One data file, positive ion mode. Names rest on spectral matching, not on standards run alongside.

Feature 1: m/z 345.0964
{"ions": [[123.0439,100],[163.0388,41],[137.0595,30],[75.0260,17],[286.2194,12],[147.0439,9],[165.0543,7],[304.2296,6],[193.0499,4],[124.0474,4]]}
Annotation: Peaks explained: 163.0388 C9H7O3+, 123.0439 C7H7O2+. Likely formula C18H16O7 ([M+H]+, ion C18H17O7+). Estimated probability 0.86. It comes off at 7.6 min.

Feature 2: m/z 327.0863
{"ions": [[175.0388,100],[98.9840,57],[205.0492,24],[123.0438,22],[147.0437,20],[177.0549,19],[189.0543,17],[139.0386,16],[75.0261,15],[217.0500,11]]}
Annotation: Assigned ions: 205.0492 C11H9O4+, 175.0388 C10H7O3+. Composition C18H15O6+; not identified further. Estimated probability 1.00. It comes off at 7.6 min.

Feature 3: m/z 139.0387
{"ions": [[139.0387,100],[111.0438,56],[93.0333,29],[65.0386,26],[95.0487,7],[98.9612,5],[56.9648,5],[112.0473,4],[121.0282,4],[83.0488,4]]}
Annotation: Fragments: 121.0282 C7H5O2+, 111.0438 C6H7O2+, 95.0487 C6H7O+, 93.0333 C6H5O+, 83.0488 C5H7O+, 65.0386 C5H5+. Composition C7H7O3+; not identified further. Estimated probability 1.00. It comes off at 7.6 min.

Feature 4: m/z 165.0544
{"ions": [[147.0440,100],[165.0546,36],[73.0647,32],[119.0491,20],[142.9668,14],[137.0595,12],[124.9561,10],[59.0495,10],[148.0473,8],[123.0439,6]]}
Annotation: Fragment formulas: 147.0440 C9H7O2+, 137.0595 C8H9O2+, 123.0439 C7H7O2+, 119.0491 C8H7O+. Composition C9H9O3+; not identified further. Estimated probability 1.00. It comes off at 7.7 min.

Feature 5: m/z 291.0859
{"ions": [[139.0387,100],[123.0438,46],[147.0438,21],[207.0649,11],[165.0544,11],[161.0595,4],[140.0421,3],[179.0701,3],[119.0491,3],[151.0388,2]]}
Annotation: Main product ions: 147.0438 C9H7O2+, 139.0387 C7H7O3+, 123.0438 C7H7O2+. [M+H]+ of epicatechin (C15H14O6); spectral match. Oc1cc(O)c2c(c1)OC(c1ccc(O)c(O)c1)C(O)C2 Ambiguous: 3`,4,4`,5,7-Pentahydroxyflavan (Oc1cc(O)c2c(c1)OC(c1ccc(O)c(O)c1)CC2O) fits too. It comes off at 7.7 min.

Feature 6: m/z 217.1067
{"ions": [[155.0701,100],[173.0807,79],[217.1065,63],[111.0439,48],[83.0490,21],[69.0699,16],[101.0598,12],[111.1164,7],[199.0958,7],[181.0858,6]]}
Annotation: Main product ions: 173.0807 C8H13O4+, 155.0701 C8H11O3+, 111.0439 C6H7O2+, 101.0598 C5H9O2+, 83.0490 C5H7O+, 69.0699 C5H9+. Composition C10H17O5+; not identified further. Estimated probability 0.99. It comes off at 7.7 min.

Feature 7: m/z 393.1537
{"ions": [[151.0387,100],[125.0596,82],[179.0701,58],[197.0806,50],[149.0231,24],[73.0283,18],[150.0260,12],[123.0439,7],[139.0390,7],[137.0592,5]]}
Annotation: Fragment formulas: 197.0806 C10H13O4+, 179.0701 C10H11O3+, 151.0387 C8H7O3+, 149.0231 C8H5O3+, 125.0596 C7H9O2+, 73.0283 C3H5O2+. Composition C20H25O8+; not identified further. Estimated probability 1.00. It comes off at 7.7 min.

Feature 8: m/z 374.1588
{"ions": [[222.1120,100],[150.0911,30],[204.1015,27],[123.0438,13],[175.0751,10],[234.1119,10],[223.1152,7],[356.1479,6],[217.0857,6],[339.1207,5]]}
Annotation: Peaks explained: 222.1120 C12H16NO3+, 204.1015 C12H14NO2+, 150.0911 C9H12NO+. Likely formula C20H23NO6 ([M+H]+, ion C20H24NO6+). Class: Flavonoids. Estimated probability 0.98. It comes off at 7.7 min.
Structure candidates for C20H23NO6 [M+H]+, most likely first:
  0.08 Oc1ccc(C2Oc3cc(O)c(C4CCCCN4)c(O)c3CC2O)cc1O (in silico)
  0.04 Oc1ccc(C2Oc3c(c(O)cc(O)c3C3CCCCN3)CC2O)cc1O (in silico)
  0.88 something else

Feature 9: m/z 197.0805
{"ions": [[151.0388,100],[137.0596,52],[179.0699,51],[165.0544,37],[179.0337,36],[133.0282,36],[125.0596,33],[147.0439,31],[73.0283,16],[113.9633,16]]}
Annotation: Assigned ions: 179.0699 C10H11O3+, 151.0388 C8H7O3+, 137.0596 C8H9O2+. Composition C10H13O4+; not identified further. Estimated probability 1.00. It comes off at 7.7 min.

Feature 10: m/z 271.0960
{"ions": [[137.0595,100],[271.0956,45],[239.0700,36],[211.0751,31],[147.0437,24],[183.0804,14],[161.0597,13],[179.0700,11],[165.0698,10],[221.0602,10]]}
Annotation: Peaks explained: 239.0700 C15H11O3+, 137.0595 C8H9O2+. Likely formula C16H14O4 ([M+H]+, ion C16H15O4+). Estimated probability 0.72. It comes off at 7.8 min.
Structure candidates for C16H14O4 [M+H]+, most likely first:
  0.33 COc1cc(C=Cc2ccc(O)c(C=O)c2)ccc1O
  0.03 COc1cc(C=Cc2ccc(O)cc2)cc(C=O)c1O (in silico)
  0.64 something else

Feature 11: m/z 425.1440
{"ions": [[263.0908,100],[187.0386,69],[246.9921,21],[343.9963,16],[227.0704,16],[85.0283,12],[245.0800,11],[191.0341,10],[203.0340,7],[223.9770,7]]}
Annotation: Assigned ions: 263.0908 C14H15O5+, 187.0386 C11H7O3+. Likely formula C20H24O10 ([M+H]+, ion C20H25O10+). Estimated probability 0.95. It comes off at 7.8 min.
Structure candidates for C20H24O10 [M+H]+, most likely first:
  0.21 Apterin, CC(C)(OC1OC(CO)C(O)C(O)C1O)C1Oc2ccc3ccc(=O)oc3c2C1O
  0.16 Smyrindioloside, CC(C)(OC1OC(CO)C(O)C(O)C1O)C1Oc2cc3oc(=O)ccc3cc2C1O
  0.15 CC(C)(O)C1Oc2cc3oc(=O)ccc3cc2C1OC1OC(CO)C(O)C(O)C1O
  0.03 CC(C)(O)C1Oc2ccc3ccc(=O)oc3c2C1OC1OC(CO)C(O)C(O)C1O (in silico)
  0.45 something else

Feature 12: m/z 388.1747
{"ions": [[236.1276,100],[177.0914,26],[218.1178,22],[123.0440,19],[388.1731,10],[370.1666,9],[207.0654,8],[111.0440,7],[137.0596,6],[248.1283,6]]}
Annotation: Main product ions: 370.1666 C21H24NO5+, 236.1276 C13H18NO3+, 218.1178 C13H16NO2+, 207.0654 C11H11O4+, 177.0914 C11H13O2+, 123.0440 C7H7O2+. Likely formula C21H25NO6 ([M+H]+, ion C21H26NO6+). Estimated probability 0.87. It comes off at 7.8 min.

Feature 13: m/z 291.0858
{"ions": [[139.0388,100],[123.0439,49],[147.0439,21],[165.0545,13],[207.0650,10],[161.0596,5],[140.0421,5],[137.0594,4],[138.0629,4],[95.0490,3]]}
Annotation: Main product ions: 139.0388 C7H7O3+, 123.0439 C7H7O2+. Putatively epicatechin (C15H14O6, [M+H]+): Oc1cc(O)c2c(c1)OC(c1ccc(O)c(O)c1)C(O)C2 The isomer 3`,4,4`,5,7-Pentahydroxyflavan (Oc1cc(O)c2c(c1)OC(c1ccc(O)c(O)c1)CC2O) fits about as well. It comes off at 7.9 min.

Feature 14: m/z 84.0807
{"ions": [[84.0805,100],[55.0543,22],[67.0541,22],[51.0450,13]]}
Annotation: Fragments: 67.0541 C5H7+, 55.0543 C4H7+. Composition C5H10N+; not identified further. Estimated probability 0.99. It comes off at 7.9 min.

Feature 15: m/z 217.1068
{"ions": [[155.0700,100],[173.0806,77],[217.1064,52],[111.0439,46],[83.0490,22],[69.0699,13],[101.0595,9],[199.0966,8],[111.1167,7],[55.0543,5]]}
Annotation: Composition C10H17O5+; not identified further. Estimated probability 0.99. It comes off at 7.9 min.

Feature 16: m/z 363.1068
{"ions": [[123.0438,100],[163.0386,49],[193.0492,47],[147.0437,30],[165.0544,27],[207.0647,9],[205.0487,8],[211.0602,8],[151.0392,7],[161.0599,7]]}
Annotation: Peaks explained: 207.0647 C11H11O4+, 193.0492 C10H9O4+, 165.0544 C9H9O3+, 163.0386 C9H7O3+, 147.0437 C9H7O2+, 123.0438 C7H7O2+. Likely formula C18H18O8 ([M+H]+, ion C18H19O8+). Estimated probability 0.96. It comes off at 7.9 min.
Structure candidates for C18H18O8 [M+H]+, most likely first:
  0.09 O=C(O)CCc1c(O)cc(O)c2c1OC(c1ccc(O)c(O)c1)C(O)C2 (in silico)
  0.06 COC(=O)Cc1c(O)cc(O)c2c1OC(c1ccc(O)c(O)c1)C(O)C2
  0.85 something else

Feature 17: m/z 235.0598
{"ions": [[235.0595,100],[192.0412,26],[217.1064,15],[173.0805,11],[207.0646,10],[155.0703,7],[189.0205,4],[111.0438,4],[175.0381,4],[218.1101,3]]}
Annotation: Fragment formulas: 207.0646 C11H11O4+, 175.0381 C10H7O3+, 111.0438 C6H7O2+. Likely formula C12H10O5 ([M+H]+, ion C12H11O5+). Estimated probability 0.96. It comes off at 7.9 min.

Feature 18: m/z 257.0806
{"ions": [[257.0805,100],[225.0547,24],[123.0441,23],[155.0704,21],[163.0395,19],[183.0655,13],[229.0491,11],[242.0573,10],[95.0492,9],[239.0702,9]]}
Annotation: Fragment formulas: 239.0702 C15H11O3+, 229.0491 C13H9O4+, 225.0547 C14H9O3+, 163.0395 C9H7O3+, 123.0441 C7H7O2+, 95.0492 C6H7O+. Composition C15H13O4+; not identified further. Estimated probability 0.99. It comes off at 7.9 min.

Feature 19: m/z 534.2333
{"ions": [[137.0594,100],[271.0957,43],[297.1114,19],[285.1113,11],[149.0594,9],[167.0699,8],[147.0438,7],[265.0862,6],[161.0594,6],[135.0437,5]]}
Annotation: Fragments: 297.1114 C18H17O4+, 271.0957 C16H15O4+, 137.0594 C8H9O2+. Likely formula C27H32O10 ([M+NH4]+, ion C27H36NO10+). Class: Dibenzylbutane lignans. Estimated probability 0.98. It comes off at 7.9 min.
Structure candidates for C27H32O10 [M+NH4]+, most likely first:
  0.44 COc1cc(C(O)C(CO)Oc2ccc(C(O)C(CO)c3ccc(O)c(OC)c3)cc2OC)ccc1O
  0.06 COc1cc(C(O)C(CO)Oc2ccc(C(O)C(CO)Oc3ccccc3OC)cc2OC)ccc1O
  0.50 something else

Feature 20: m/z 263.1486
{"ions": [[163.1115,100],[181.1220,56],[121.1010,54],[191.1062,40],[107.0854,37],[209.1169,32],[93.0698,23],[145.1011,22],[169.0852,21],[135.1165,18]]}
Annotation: Fragments: 181.1220 C11H17O2+, 163.1115 C11H15O+. Likely formula C12H22O6 ([M+H]+, ion C12H23O6+). Estimated probability 0.98. It comes off at 7.9 min.

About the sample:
The study covers: Bacteria, Fungi
Instrument: Q Exactive Plus
Material: wood shavings extract
Extract: 50% methanol soak
Method: reverse phase LC-MS/MS, Q Exactive Plus
Study: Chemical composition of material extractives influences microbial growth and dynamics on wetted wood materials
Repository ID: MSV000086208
